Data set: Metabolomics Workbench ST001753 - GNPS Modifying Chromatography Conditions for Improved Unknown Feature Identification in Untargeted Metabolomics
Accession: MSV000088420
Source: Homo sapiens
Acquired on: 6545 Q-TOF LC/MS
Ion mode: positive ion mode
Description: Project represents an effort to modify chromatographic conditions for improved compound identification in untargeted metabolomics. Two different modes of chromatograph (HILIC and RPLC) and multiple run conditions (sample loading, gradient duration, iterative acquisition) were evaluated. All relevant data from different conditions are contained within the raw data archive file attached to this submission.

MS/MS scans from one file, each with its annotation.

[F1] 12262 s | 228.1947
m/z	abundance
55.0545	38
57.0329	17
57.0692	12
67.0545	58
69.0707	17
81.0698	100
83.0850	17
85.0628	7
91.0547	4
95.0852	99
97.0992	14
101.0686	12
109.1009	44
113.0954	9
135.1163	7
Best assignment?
Composition C13H26NO2+; not identified further.
Assigned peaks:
  135.1163 C10H15+ (loss of C3H11NO2)
  113.0954 C7H13O+
  109.1009 C8H13+
  95.0852 C7H11+
  91.0547 C7H7+
  83.0850 C6H11+
  81.0698 C6H9+
  69.0707 C5H9+
  67.0545 C5H7+
  57.0692 C4H9+
  57.0329 C3H5O+
  55.0545 C4H7+

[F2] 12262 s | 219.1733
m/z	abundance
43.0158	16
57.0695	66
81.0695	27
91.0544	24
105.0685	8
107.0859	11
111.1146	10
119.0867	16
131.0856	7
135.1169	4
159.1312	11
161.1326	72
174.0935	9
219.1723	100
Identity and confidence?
Likely formula C15H22O ([M+H]+, ion C15H23O+).
Assigned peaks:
  219.1723 precursor
  161.1326 C12H17+ (loss of C3H6O)
  135.1169 C10H15+ (loss of C5H8O)
  131.0856 C10H11+ (loss of C5H12O)
  119.0867 C9H11+
  107.0859 C8H11+
  105.0685 C8H9+
  91.0544 C7H7+
  81.0695 C6H9+
  57.0695 C4H9+
Candidates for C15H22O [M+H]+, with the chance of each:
  0.09 4-[4-(2-methylpropyl)phenyl]pentan-2-one, CC(=O)CC(C)c1ccc(CC(C)C)cc1
  0.07 4-[2-methyl-5-(2-methylpropyl)phenyl]butan-2-one, CC(=O)CCc1cc(CC(C)C)ccc1C
  0.04 4-(4-tert-butylphenyl)pentan-2-one, CC(=O)CC(C)c1ccc(C(C)(C)C)cc1
  0.80 not listed

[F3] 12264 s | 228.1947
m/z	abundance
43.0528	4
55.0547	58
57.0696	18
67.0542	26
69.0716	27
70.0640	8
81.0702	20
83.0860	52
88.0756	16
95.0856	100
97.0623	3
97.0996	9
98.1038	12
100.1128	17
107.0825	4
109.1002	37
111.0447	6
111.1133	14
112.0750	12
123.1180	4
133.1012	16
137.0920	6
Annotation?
Composition C13H26NO2+; not identified further.
Assigned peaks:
  133.1012 C10H13+ (loss of C3H13NO2)
  112.0750 C6H10NO+
  111.0447 C6H7O2+
  109.1002 C8H13+
  100.1128 C6H14N+
  97.0996 C7H13+
  95.0856 C7H11+
  88.0756 C4H10NO+
  83.0860 C6H11+
  81.0702 C6H9+
  70.0640 C4H8N+
  67.0542 C5H7+
  57.0696 C4H9+
  55.0547 C4H7+

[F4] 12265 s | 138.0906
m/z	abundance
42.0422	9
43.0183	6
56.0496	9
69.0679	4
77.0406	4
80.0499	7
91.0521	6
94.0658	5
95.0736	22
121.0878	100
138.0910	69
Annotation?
Composition C8H12NO+; not identified further.
Assigned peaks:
  138.0910 precursor
  94.0658 C6H8N+ (loss of C2H4O)
  80.0499 C5H6N+ (loss of C3H6O)
  56.0496 C3H6N+ (loss of C5H6O)
  43.0183 C2H3O+ (loss of C6H9N)
Candidates, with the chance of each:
  0.17 2,4,6-Trimethylpyridine 1-oxide, Cc1cc(C)[n+]([O-])c(C)c1 as [M+H]+
  0.09 1-hydroxy-3,4,5-trimethylpyridin-1-ium, Cc1c[n+](O)cc(C)c1C as [M]+
  0.09 1-hydroxy-2,3,4-trimethylpyridin-1-ium, Cc1cc[n+](O)c(C)c1C as [M]+
  0.08 1-hydroxy-2,3,6-trimethylpyridin-1-ium, Cc1ccc(C)[n+](O)c1C as [M]+
  0.04 2,4,5-trimethyl-1-oxidopyridin-1-ium, Cc1cc(C)[n+]([O-])cc1C as [M+H]+
  0.53 not listed

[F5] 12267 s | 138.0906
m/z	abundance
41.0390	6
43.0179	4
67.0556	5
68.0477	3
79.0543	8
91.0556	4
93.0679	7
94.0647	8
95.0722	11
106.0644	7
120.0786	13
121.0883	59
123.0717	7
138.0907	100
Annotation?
Likely formula C8H11NO ([M+H]+, ion C8H12NO+).
Assigned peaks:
  138.0907 precursor
  106.0644 C7H8N+ (loss of CH4O)
  94.0647 C6H8N+ (loss of C2H4O)
  91.0556 C7H7+ (loss of CH5NO)
  79.0543 C6H7+ (loss of C2H5NO)
  67.0556 C5H7+ (loss of C3H5NO)
  43.0179 C2H3O+ (loss of C6H9N)
  41.0390 C3H5+ (loss of C5H7NO)
Candidates, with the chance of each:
  0.25 2,4,6-Trimethylpyridine 1-oxide, Cc1cc(C)[n+]([O-])c(C)c1 as [M+H]+
  0.13 1-hydroxy-2,4,5-trimethylpyridin-1-ium, Cc1cc(C)[n+](O)cc1C as [M]+
  0.09 1-hydroxy-2,3,6-trimethylpyridin-1-ium, Cc1ccc(C)[n+](O)c1C as [M]+
  0.07 1-hydroxy-2,3,4-trimethylpyridin-1-ium, Cc1cc[n+](O)c(C)c1C as [M]+
  0.04 2,3,5-trimethyl-1-oxidopyridin-1-ium, Cc1cc(C)c(C)[n+]([O-])c1 as [M+H]+
  0.42 not listed

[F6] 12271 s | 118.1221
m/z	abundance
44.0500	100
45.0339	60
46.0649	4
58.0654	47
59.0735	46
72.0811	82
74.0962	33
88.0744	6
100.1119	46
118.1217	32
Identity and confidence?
[M+H]+ of N,N-Diethylethanolamine (C6H15NO); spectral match. CCN(CC)CCO No standard was run, so an isomer is possible.
Assigned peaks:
  118.1217 precursor
  100.1119 C6H14N+ (loss of H2O)
  74.0962 C4H12N+ (loss of C2H4O)
  72.0811 C4H10N+ (loss of C2H6O)
  58.0654 C3H8N+ (loss of C3H8O)
  46.0649 C2H8N+ (loss of C4H8O)
  45.0339 C2H5O+ (loss of C4H11N)
  44.0500 C2H6N+ (loss of C4H10O)

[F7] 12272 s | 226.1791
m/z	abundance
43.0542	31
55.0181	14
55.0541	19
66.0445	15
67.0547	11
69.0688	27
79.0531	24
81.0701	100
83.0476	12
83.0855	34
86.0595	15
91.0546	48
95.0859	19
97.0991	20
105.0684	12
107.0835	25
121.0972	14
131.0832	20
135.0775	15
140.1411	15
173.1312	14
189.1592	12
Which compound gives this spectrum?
Composition C13H24NO2+; not identified further.
Assigned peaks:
  173.1312 C13H17+ (loss of 2 H2O + NH3)
  105.0684 C8H9+
  95.0859 C7H11+
  91.0546 C7H7+
  86.0595 C4H8NO+
  83.0855 C6H11+
  83.0476 C5H7O+
  81.0701 C6H9+
  79.0531 C6H7+
  69.0688 C5H9+
  67.0547 C5H7+
  55.0541 C4H7+
  55.0181 C3H3O+
  43.0542 C3H7+

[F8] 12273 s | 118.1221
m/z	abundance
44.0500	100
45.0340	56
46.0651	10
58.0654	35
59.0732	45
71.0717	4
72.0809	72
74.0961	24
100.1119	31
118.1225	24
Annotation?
C6H15NO, seen as [M+H]+. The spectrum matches N,N-Diethylethanolamine, CCN(CC)CCO (MSI level 2). Compound class: Organic nitrogen compounds / Organonitrogen compounds.
Assigned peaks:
  118.1225 precursor
  100.1119 C6H14N+ (loss of H2O)
  74.0961 C4H12N+ (loss of C2H4O)
  72.0809 C4H10N+ (loss of C2H6O)
  58.0654 C3H8N+ (loss of C3H8O)
  46.0651 C2H8N+ (loss of C4H8O)
  45.0340 C2H5O+ (loss of C4H11N)
  44.0500 C2H6N+ (loss of C4H10O)

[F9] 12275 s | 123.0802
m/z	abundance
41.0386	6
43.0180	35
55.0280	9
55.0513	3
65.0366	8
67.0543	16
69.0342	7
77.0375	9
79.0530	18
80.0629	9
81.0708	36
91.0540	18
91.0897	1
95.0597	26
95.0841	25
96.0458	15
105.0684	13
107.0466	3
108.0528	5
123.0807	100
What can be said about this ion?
Composition C8H11O+; not identified further.
Assigned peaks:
  123.0807 precursor
  105.0684 C8H9+ (loss of H2O)
  95.0841 C7H11+ (loss of CO)
  91.0540 C7H7+ (loss of CH4O)
  81.0708 C6H9+ (loss of C2H2O)
  79.0530 C6H7+ (loss of C2H4O)
  77.0375 C6H5+ (loss of C2H6O)
  69.0342 C4H5O+ (loss of C4H6)
  67.0543 C5H7+ (loss of C3H4O)
  43.0180 C2H3O+ (loss of C6H8)
  41.0386 C3H5+ (loss of C5H6O)

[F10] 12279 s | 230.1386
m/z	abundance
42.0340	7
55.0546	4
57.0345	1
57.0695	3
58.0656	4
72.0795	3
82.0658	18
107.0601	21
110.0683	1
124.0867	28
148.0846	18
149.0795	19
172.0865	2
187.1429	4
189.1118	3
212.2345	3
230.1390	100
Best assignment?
Composition C12H16N5+; not identified further. Likely class: Diazines.
Assigned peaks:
  230.1390 precursor
  189.1118 C10H13N4+ (loss of C2H3N)
  172.0865 C10H10N3+ (loss of C2H6N2)
  124.0867 C6H10N3+
  107.0601 C6H7N2+
  82.0658 C5H8N+
  72.0795 C4H10N+
  58.0656 C3H8N+
  57.0695 C4H9+
  55.0546 C4H7+
  42.0340 C2H4N+

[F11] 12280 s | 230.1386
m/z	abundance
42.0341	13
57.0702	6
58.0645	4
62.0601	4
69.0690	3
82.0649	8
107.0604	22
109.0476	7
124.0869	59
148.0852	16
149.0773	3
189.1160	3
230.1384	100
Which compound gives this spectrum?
Composition C12H16N5+; not identified further. Likely class: Diazines.
Assigned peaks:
  230.1384 precursor
  148.0852 C8H10N3+ (loss of C4H6N2)
  124.0869 C6H10N3+
  107.0604 C6H7N2+
  82.0649 C5H8N+
  69.0690 C5H9+
  58.0645 C3H8N+
  57.0702 C4H9+
  42.0341 C2H4N+

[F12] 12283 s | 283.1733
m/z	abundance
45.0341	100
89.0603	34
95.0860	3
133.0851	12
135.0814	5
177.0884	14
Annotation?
Hexaethylene glycol, OCCOCCOCCOCCOCCOCCO; C12H26O7, [M+H]+. No standard was run.
Assigned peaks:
  135.0814 C9H11O+
  133.0851 C6H13O3+ from *CCOCCOCCO
  89.0603 C4H9O2+ from *CCOCCO
  45.0341 C2H5O+
Candidates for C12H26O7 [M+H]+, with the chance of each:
  0.96 Hexaethylene glycol, OCCOCCOCCOCCOCCOCCO
  0.04 not listed

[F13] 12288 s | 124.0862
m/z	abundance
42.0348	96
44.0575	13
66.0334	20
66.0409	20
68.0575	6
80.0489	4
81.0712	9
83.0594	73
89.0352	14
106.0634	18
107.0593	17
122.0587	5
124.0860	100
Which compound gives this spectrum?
Composition C6H10N3+; not identified further.
Assigned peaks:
  124.0860 precursor
  107.0593 C6H7N2+ (loss of NH3)
  83.0594 C4H7N2+ (loss of C2H3N)
  80.0489 C5H6N+ (loss of CH4N2)
  66.0334 C4H4N+ (loss of C2H6N2)
  42.0348 C2H4N+ (loss of C4H6N2)

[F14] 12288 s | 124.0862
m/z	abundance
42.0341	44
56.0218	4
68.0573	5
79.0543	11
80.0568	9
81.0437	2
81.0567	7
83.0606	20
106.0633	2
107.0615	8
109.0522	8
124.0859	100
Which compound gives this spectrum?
Composition C6H10N3+; not identified further.
Assigned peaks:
  124.0859 precursor
  107.0615 C6H7N2+ (loss of NH3)
  83.0606 C4H7N2+ (loss of C2H3N)
  42.0341 C2H4N+ (loss of C4H6N2)

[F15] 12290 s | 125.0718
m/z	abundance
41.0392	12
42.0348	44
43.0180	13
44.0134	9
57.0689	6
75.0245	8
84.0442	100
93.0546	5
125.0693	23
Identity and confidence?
Composition C6H9N2O+; not identified further.
Assigned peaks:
  125.0693 precursor
  84.0442 C4H6NO+ (loss of C2H3N)
  57.0689 C4H9+ (loss of C2N2O)
  44.0134 CH2NO+ (loss of C5H7N)
  43.0180 C2H3O+ (loss of C4H6N2)
  42.0348 C2H4N+ (loss of C4H5NO)
  41.0392 C3H5+ (loss of C3H4N2O)

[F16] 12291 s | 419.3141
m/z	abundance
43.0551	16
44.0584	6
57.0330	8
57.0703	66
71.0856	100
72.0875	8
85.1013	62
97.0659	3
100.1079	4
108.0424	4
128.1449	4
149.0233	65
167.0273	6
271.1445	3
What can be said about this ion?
Neutral formula C26H42O4 ([M+H]+); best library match Bis(3,5,5-trimethylhexyl) phthalate, SMILES CC(CCOC(=O)c1ccccc1C(=O)OCCC(C)CC(C)(C)C)CC(C)(C)C. Isomers are not excluded.
Assigned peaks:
  149.0233 C8H5O3+
  85.1013 C6H13+
  71.0856 C5H11+
  57.0703 C4H9+
  43.0551 C3H7+

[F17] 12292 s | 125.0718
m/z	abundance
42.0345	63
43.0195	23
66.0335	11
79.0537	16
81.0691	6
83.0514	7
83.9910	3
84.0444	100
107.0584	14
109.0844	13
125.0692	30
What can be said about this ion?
Composition C6H9N2O+; not identified further.
Assigned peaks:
  125.0692 precursor
  84.0444 C4H6NO+ (loss of C2H3N)
  66.0335 C4H4N+ (loss of C2H5NO)
  43.0195 C2H3O+ (loss of C4H6N2)
  42.0345 C2H4N+ (loss of C4H5NO)

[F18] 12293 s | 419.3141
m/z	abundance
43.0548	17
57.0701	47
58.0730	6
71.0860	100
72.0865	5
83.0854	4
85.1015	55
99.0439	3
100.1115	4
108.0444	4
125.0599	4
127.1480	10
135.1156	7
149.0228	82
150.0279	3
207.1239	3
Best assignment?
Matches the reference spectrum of Bis(3,5,5-trimethylhexyl) phthalate. Formula C26H42O4, ion [M+H]+, structure CC(CCOC(=O)c1ccccc1C(=O)OCCC(C)CC(C)(C)C)CC(C)(C)C. No standard was run, so an isomer is possible.
Assigned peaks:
  149.0228 C8H5O3+
  127.1480 C9H19+
  85.1015 C6H13+
  71.0860 C5H11+
  57.0701 C4H9+
  43.0548 C3H7+

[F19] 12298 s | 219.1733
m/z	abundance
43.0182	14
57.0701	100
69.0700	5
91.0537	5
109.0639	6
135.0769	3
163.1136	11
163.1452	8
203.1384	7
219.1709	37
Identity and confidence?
Likely formula C15H22O ([M+H]+, ion C15H23O+).
Assigned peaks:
  109.0639 C7H9O+
  91.0537 C7H7+
  69.0700 C5H9+
  57.0701 C4H9+
  43.0182 C2H3O+
Candidates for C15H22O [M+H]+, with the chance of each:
  0.42 3,5-Di-tert-butylbenzaldehyde, CC(C)(C)c1cc(C=O)cc(C(C)(C)C)c1
  0.58 not listed

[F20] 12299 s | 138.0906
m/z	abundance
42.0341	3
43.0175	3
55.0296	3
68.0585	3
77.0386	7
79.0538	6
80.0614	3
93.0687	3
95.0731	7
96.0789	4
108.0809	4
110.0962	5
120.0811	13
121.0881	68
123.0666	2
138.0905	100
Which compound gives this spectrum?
Likely formula C8H11NO ([M+H]+, ion C8H12NO+).
Assigned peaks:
  138.0905 precursor
  120.0811 C8H10N+ (loss of H2O)
  110.0962 C7H12N+ (loss of CO)
  108.0809 C7H10N+ (loss of CH2O)
  93.0687 C7H9+ (loss of CH3NO)
  79.0538 C6H7+ (loss of C2H5NO)
  77.0386 C6H5+ (loss of C2H7NO)
  42.0341 C2H4N+ (loss of C6H8O)
Candidates, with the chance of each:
  0.25 2,4,6-Trimethylpyridine 1-oxide, Cc1cc(C)[n+]([O-])c(C)c1 as [M+H]+
  0.13 1-hydroxy-2,4,5-trimethylpyridin-1-ium, Cc1cc(C)[n+](O)cc1C as [M]+
  0.09 1-hydroxy-2,3,6-trimethylpyridin-1-ium, Cc1ccc(C)[n+](O)c1C as [M]+
  0.07 1-hydroxy-2,3,4-trimethylpyridin-1-ium, Cc1cc[n+](O)c(C)c1C as [M]+
  0.04 2,3,5-trimethyl-1-oxidopyridin-1-ium, Cc1cc(C)c(C)[n+]([O-])c1 as [M+H]+
  0.42 not listed

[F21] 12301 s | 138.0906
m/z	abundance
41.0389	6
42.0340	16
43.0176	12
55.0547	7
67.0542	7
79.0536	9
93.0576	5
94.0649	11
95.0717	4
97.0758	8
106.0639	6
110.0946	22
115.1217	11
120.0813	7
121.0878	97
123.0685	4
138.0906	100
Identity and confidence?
Composition C8H12NO+; not identified further.
Assigned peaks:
  138.0906 precursor
  120.0813 C8H10N+ (loss of H2O)
  106.0639 C7H8N+ (loss of CH4O)
  94.0649 C6H8N+ (loss of C2H4O)
  79.0536 C6H7+ (loss of C2H5NO)
  67.0542 C5H7+ (loss of C3H5NO)
  55.0547 C4H7+ (loss of C4H5NO)
  43.0176 C2H3O+ (loss of C6H9N)
  42.0340 C2H4N+ (loss of C6H8O)
  41.0389 C3H5+ (loss of C5H7NO)
Candidates, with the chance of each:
  0.17 2,4,6-Trimethylpyridine 1-oxide, Cc1cc(C)[n+]([O-])c(C)c1 as [M+H]+
  0.09 1-hydroxy-3,4,5-trimethylpyridin-1-ium, Cc1c[n+](O)cc(C)c1C as [M]+
  0.09 1-hydroxy-2,3,4-trimethylpyridin-1-ium, Cc1cc[n+](O)c(C)c1C as [M]+
  0.08 1-hydroxy-2,3,6-trimethylpyridin-1-ium, Cc1ccc(C)[n+](O)c1C as [M]+
  0.04 2,4,5-trimethyl-1-oxidopyridin-1-ium, Cc1cc(C)[n+]([O-])cc1C as [M+H]+
  0.53 not listed

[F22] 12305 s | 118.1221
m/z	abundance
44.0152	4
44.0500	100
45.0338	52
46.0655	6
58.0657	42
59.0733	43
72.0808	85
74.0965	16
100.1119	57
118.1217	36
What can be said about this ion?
Neutral formula C6H15NO ([M+H]+); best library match N,N-Diethylethanolamine, SMILES C(CO)N(CC)CC. Stereochemistry is not determined.
Assigned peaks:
  118.1217 precursor
  100.1119 C6H14N+ (loss of H2O)
  74.0965 C4H12N+ (loss of C2H4O)
  72.0808 C4H10N+ (loss of C2H6O)
  58.0657 C3H8N+ (loss of C3H8O)
  46.0655 C2H8N+ (loss of C4H8O)
  45.0338 C2H5O+ (loss of C4H11N)
  44.0500 C2H6N+ (loss of C4H10O)

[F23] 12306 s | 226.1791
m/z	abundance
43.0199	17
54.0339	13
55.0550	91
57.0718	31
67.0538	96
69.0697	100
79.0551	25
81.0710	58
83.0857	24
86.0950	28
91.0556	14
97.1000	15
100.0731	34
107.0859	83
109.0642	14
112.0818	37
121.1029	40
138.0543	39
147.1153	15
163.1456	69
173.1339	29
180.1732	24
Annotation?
Composition C13H24NO2+; not identified further.
Assigned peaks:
  180.1732 C12H22N+ (loss of CH2O2)
  173.1339 C13H17+ (loss of 2 H2O + NH3)
  147.1153 C11H15+ (loss of C2H9NO2)
  109.0642 C7H9O+
  107.0859 C8H11+
  97.1000 C7H13+
  91.0556 C7H7+
  86.0950 C5H12N+
  83.0857 C6H11+
  81.0710 C6H9+
  79.0551 C6H7+
  69.0697 C5H9+
  67.0538 C5H7+
  55.0550 C4H7+
  54.0339 C3H4N+

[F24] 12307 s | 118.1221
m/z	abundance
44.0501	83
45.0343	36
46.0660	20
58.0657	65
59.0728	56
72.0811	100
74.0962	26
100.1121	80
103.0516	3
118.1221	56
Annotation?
C6H15NO, seen as [M+H]+. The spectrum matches N,N-Diethylethanolamine, CCN(CC)CCO (MSI level 2). A positional isomer or stereoisomer could give the same spectrum.
Assigned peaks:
  118.1221 precursor
  100.1121 C6H14N+ (loss of H2O)
  74.0962 C4H12N+ (loss of C2H4O)
  72.0811 C4H10N+ (loss of C2H6O)
  58.0657 C3H8N+ (loss of C3H8O)
  46.0660 C2H8N+ (loss of C4H8O)
  45.0343 C2H5O+ (loss of C4H11N)
  44.0501 C2H6N+ (loss of C4H10O)

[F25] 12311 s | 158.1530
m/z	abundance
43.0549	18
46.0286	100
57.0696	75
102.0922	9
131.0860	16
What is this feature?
Likely formula C9H19NO ([M+H]+, ion C9H20NO+). Likely class: Carboxylic acids and derivatives.
Assigned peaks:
  102.0922 C5H12NO+ (loss of C4H8)
  57.0696 C4H9+
  46.0286 CH4NO+
  43.0549 C3H7+
